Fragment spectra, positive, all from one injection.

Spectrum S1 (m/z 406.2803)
{81.0702, 11.1} <C6H9+>
{95.0856, 10.8} <C7H11+>
{109.1014, 8.0} <C8H13+>
{129.0184, 100.0} <C5H5O4+>
{137.0963, 10.5} <C9H13O+>
{157.0135, 5.7} <C6H5O5+>
{185.0811, 75.2} <C9H13O4+>
{251.0072, 12.2}
{259.1543, 24.3} <C13H23O5+ (C7H17NO2 lost)>
{389.1114, 7.2}
Result: C20H40NO7+; most likely C20H36O7 as [M+NH4]+. No structure assigned. Likely class: Carboxylic acids and derivatives. RT 10.4 min.
Candidates for C20H36O7 [M+NH4]+, with the chance of each: CCCCCCOC(=O)C(O)(CC(=O)OCCCC)CC(=O)OCCCC, p=28%; CCCCCCOC(=O)CC(O)(CC(=O)OCCCC)C(=O)OCCCC (in silico), p=15%; tributyl 2-ethoxypropane-1,2,3-tricarboxylate, CCCCOC(=O)CC(CC(=O)OCCCC)(OCC)C(=O)OCCCC, p=4%; something else, p=53%

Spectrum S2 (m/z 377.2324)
{79.0545, 11.6} <C6H7+>
{81.0701, 12.2} <C6H9+>
{93.0700, 16.8} <C7H9+>
{95.0857, 9.8} <C7H11+>
{107.0858, 13.8} <C8H11+>
{109.1014, 9.0} <C8H13+>
{111.0441, 18.5} <C6H7O2+>
{135.1169, 14.7} <C10H15+>
{227.2009, 100.0} <C14H27O2+ (C8H6O3 lost)>
{345.2060, 9.4} <C21H29O4+ (CH4O lost)>
Result: The ion is C22H33O5+. RT 10.5 min.

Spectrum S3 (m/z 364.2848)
{98.0965, 34.1} <C6H12N+>
{116.1071, 21.8} <C6H14NO+>
{126.0915, 5.4} <C7H12NO+>
{144.1021, 100.0} <C7H14NO2+>
{336.2898, 4.2} <C21H38NO2+ (CO lost)>
{346.2746, 9.2} <C22H36NO2+ (H2O lost)>
{364.2853, 4.0} <precursor>
Result: The ion is C22H38NO3+. RT 10.6 min.

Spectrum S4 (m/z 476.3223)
{95.0855, 5.1} <C7H11+>
{101.0599, 7.5} <C5H9O2+>
{111.0442, 27.9} <C6H7O2+>
{115.0756, 5.4} <C6H11O2+>
{129.0548, 13.1} <C6H9O3+>
{143.0704, 8.3} <C7H11O3+>
{169.0864, 6.4} <C9H13O3+>
{187.0966, 5.1} <C9H15O4+>
{201.1123, 100.0} <C10H17O4+>
{299.2225, 48.4} <C17H31O4+ (C7H15NO4 lost)>
Result: C24H46NO8+; most likely C24H42O8 as [M+NH4]+. No structure assigned. RT 10.8 min.

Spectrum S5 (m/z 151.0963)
{83.0606, 9.4} <C4H7N2+ (C3H4N2 lost)>
{86.0351, 10.8}
{89.0598, 26.2}
{93.0449, 8.5} <C5H5N2+ (C2H6N2 lost)>
{110.0714, 69.2} <C5H8N3+ (C2H3N lost)>
{111.0792, 78.2}
{122.0713, 17.7} <C6H8N3+ (CH3N lost)>
{124.0868, 19.6} <C6H10N3+ (HCN lost)>
{134.0712, 25.4} <C7H8N3+ (NH3 lost)>
{151.0979, 100.0} <precursor>
Result: The ion is C7H11N4+. Possibly formed in the source. RT 11.0 min.

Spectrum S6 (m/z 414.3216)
{81.0701, 4.6} <C6H9+>
{84.0446, 41.9} <C4H6NO+>
{95.0855, 5.8} <C7H11+>
{98.0600, 23.2} <C5H8NO+>
{116.0708, 54.9} <C5H10NO2+>
{144.0657, 100.0} <C6H10NO3+>
{158.0814, 25.8} <C7H12NO3+>
{159.0657, 7.7} <C7H11O4+>
{176.0920, 68.3} <C7H14NO4+>
{414.3233, 4.5} <precursor>
Result: C23H44NO5+; most likely C23H43NO5 as [M+H]+. No structure assigned. Likely class: Carboxylic acids and derivatives. RT 11.1 min.
Candidates for C23H43NO5 [M+H]+, with the chance of each: dimethyl 2-(hexadecanoylamino)pentanedioate, CCCCCCCCCCCCCCCC(=O)NC(CCC(=O)OC)C(=O)OC, p=30%; something else, p=70%

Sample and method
Source given for the study: Ocean Environmental Samples
Mass spectrometer: Q Exactive
Run details: method: Q Exactive
Study: 220420 CCEP2107Colimitation EnvMetabOrbi
Tags: Ocean
